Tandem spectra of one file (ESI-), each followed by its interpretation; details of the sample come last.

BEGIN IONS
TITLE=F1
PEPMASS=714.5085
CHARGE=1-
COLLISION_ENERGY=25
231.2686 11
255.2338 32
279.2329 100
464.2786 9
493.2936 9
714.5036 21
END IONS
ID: [M-H]- of PE 34:2, C39H74NO8P. Estimated probability 0.92. Eluted at 944 s.
Peak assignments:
- 714.5036 C39H73NO8P- (precursor)
- 493.2936 C24H46O8P-
- 464.2786 C22H43NO7P-
- 279.2329 C18H31O2-

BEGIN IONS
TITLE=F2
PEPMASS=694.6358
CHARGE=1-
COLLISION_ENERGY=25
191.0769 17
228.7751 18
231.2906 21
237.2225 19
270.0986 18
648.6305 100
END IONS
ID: Composition C43H84NO5-; not identified further. Class: Sphingolipids. Estimated probability 0.98. Eluted at 945 s.
Peak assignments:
- 648.6305 C42H82NO3- loss of CH2O2
- 237.2225 C16H29O-

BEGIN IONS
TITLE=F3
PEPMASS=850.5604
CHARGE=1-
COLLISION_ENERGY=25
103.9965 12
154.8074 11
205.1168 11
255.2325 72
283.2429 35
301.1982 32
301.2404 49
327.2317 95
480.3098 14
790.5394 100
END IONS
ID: Fragments are those of a phosphatidylcholine. Mass fits PC 16:0_22:6, C46H80NO8P, as [M+HCOO]-. Eluted at 946 s.
Peak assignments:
- 790.5394 C45H77NO8P- loss of C2H4O2
- 480.3098 C23H47NO7P-
- 327.2317 C22H31O2-
- 301.2404 C20H31NO-•
- 283.2429 C21H31-
- 255.2325 C16H31O2-

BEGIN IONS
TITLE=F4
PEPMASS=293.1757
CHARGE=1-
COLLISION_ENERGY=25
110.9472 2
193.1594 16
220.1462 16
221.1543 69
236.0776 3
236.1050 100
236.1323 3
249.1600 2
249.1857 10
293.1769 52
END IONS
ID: Composition C17H25O4-; not identified further. Estimated probability 1.00. Eluted at 947 s.
Peak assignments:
- 293.1769 C17H25O4- (precursor)
- 249.1857 C16H25O2- loss of CO2
- 236.1050 C13H16O4-•
- 221.1543 C14H21O2- loss of C3H4O2
- 220.1462 C14H20O2-•
- 193.1594 C13H21O-

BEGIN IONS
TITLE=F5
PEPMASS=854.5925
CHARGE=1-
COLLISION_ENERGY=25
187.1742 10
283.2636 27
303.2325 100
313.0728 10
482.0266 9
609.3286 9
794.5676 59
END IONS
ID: phosphatidylcholine; PC 18:0_20:4; C46H84NO8P; [M+HCOO]-. Double-bond positions are not determined. Eluted at 948 s.
Peak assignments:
- 794.5676 C45H81NO8P- loss of C2H4O2
- 303.2325 C20H31O2-
- 283.2636 C18H35O2-

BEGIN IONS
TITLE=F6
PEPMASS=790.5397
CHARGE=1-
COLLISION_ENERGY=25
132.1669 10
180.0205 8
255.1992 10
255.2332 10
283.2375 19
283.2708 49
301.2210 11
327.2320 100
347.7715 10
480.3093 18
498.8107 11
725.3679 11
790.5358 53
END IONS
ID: C45H77NO8P-; most likely C45H78NO8P as [M-H]-. No structure assigned. Class: Glycerophospholipids. Estimated probability 0.95. Eluted at 949 s.
Peak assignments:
- 790.5358 C45H77NO8P- (precursor)
- 480.3093 C23H47NO7P-
- 327.2320 C22H31O2-
- 255.2332 C16H31O2-

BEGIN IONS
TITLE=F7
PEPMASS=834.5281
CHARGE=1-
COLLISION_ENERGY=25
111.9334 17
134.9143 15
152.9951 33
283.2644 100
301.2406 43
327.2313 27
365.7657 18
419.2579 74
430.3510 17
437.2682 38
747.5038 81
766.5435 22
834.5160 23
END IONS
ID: Composition C46H77NO10P-; not identified further. Class: Glycerophospholipids. Estimated probability 1.00. Eluted at 949 s.
Peak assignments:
- 419.2579 C28H35O3-
- 327.2313 C15H36O5P-
- 301.2406 C20H31NO-•
- 283.2644 C18H35O2-
- 152.9951 C3H6O5P-

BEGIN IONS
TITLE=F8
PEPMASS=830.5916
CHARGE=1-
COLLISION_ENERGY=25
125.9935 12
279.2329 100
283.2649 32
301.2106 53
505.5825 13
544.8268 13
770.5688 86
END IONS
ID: [M+HCOO]- of PC 18:0_18:2, C44H84NO8P (rule-based lipid annotation). Eluted at 952 s.
Peak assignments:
- 770.5688 C43H81NO8P- loss of C2H4O2
- 283.2649 C18H35O2-
- 279.2329 C18H31O2-

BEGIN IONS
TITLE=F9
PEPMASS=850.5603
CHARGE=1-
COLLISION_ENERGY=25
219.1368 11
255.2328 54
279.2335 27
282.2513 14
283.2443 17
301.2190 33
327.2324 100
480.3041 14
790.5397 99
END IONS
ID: [M+HCOO]- of PC 16:0_22:6, C46H80NO8P (rule-based lipid annotation). Eluted at 953 s.
Peak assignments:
- 790.5397 C45H77NO8P- loss of C2H4O2
- 327.2324 C22H31O2-
- 279.2335 C18H31O2-
- 255.2328 C16H31O2-

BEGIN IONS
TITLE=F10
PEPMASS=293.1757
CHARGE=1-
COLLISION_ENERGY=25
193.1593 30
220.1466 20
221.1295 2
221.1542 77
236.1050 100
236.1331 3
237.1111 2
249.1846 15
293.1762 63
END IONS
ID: Composition C17H25O4-; not identified further. Estimated probability 1.00. Eluted at 954 s.
Peak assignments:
- 293.1762 C17H25O4- (precursor)
- 236.1050 C13H16O4-•
- 221.1542 C14H21O2- loss of C3H4O2
- 220.1466 C14H20O2-•
- 193.1593 C13H21O-

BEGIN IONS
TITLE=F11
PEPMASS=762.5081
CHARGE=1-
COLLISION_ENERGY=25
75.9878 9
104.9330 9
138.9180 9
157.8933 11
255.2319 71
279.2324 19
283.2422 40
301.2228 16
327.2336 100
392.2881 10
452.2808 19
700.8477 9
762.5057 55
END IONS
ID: C43H73NO8P-; most likely C43H74NO8P as [M-H]-. No structure assigned. Class: Glycerophospholipids. Estimated probability 0.96. Eluted at 954 s.
Peak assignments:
- 762.5057 C43H73NO8P- (precursor)
- 452.2808 C28H38NO4-
- 327.2336 C22H31O2-
- 283.2422 C21H31-
- 279.2324 C18H31O2-
- 255.2319 C16H31O2-

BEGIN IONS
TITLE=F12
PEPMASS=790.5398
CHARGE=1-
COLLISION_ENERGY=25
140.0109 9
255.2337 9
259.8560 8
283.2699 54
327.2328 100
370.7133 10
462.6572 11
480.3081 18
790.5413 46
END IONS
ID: C45H77NO8P-; most likely C45H78NO8P as [M-H]-. No structure assigned. Class: Glycerophospholipids. Estimated probability 0.97. Eluted at 956 s.
Peak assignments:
- 790.5413 C45H77NO8P- (precursor)
- 480.3081 C23H47NO7P-
- 327.2328 C22H31O2-
- 140.0109 C2H7NO4P-

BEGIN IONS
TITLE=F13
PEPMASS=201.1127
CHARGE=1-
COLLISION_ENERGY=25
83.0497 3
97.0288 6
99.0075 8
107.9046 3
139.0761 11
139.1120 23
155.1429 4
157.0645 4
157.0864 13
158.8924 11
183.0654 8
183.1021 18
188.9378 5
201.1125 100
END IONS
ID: Composition C10H17O4-; not identified further. Class: Fatty Acyls. Estimated probability 0.92. Eluted at 956 s.
Peak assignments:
- 201.1125 C10H17O4- (precursor)
- 183.1021 C10H15O3- loss of H2O
- 157.0864 C8H13O3- loss of C2H4O
- 139.1120 C9H15O- loss of CH2O3
- 139.0761 C8H11O2- loss of C2H6O2
- 97.0288 C5H5O2-
- 83.0497 C5H7O-

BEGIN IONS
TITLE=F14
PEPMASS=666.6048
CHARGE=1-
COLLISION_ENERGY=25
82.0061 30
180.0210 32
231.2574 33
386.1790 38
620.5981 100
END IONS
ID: Composition C41H80NO5-; not identified further. Class: Sphingolipids. Estimated probability 0.93. Eluted at 956 s.
Peak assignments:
- 620.5981 C40H78NO3- loss of CH2O2
- 82.0061 C4H2O2-•

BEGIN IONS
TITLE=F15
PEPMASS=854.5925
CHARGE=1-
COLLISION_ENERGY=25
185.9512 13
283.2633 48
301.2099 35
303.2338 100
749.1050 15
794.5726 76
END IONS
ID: Level 3: PC 18:0_20:4 | C46H84NO8P | [M+HCOO]-. Eluted at 957 s.
Peak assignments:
- 283.2633 C18H35O2-

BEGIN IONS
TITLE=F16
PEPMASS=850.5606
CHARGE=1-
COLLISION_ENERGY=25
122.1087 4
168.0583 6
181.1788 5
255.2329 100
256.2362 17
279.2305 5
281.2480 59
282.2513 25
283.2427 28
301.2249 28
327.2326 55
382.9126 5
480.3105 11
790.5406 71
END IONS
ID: Lipid: PC 16:0_22:6 (C46H80NO8P, [M+HCOO]-). Chain lengths come from the fragments; sn-positions and double-bond positions are open. Eluted at 960 s.
Peak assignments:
- 790.5406 C45H77NO8P- loss of C2H4O2
- 327.2326 C22H31O2-
- 283.2427 C21H31-
- 281.2480 C18H33O2-
- 255.2329 C16H31O2-

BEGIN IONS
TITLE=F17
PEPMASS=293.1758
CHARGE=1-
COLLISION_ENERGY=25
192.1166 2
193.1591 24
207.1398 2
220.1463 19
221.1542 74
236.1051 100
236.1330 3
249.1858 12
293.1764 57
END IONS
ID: Level 4: C17H25O4-. Eluted at 961 s.
Peak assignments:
- 293.1764 C17H25O4- (precursor)
- 249.1858 C16H25O2- loss of CO2
- 236.1051 C13H16O4-•
- 221.1542 C14H21O2- loss of C3H4O2
- 220.1463 C14H20O2-•
- 193.1591 C13H21O-

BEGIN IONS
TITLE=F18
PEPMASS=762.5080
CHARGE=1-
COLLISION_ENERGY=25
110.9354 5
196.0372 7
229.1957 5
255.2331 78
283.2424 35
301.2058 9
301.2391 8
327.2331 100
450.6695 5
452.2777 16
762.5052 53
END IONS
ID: Level 3: PE 16:0_22:6 | C43H74NO8P | [M-H]-. Eluted at 961 s.
Peak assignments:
- 762.5052 C43H73NO8P- (precursor)
- 452.2777 C21H43NO7P-
- 327.2331 C22H31O2-
- 301.2391 C17H33O4-
- 283.2424 C21H31-
- 255.2331 C16H31O2-
- 229.1957 C17H25-
- 196.0372 C5H11NO5P-

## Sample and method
Organism or sample type: Mus musculus
Instrument: Thermo Q Exactive Plus Orbitrap
Study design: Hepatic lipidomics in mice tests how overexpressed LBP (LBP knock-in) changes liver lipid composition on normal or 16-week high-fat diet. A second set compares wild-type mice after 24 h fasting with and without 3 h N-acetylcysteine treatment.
Material: liver
Method: negative mode, reversed phase C18
Treatment: 24 h fasting, no NAC
Genotype: wild type
Run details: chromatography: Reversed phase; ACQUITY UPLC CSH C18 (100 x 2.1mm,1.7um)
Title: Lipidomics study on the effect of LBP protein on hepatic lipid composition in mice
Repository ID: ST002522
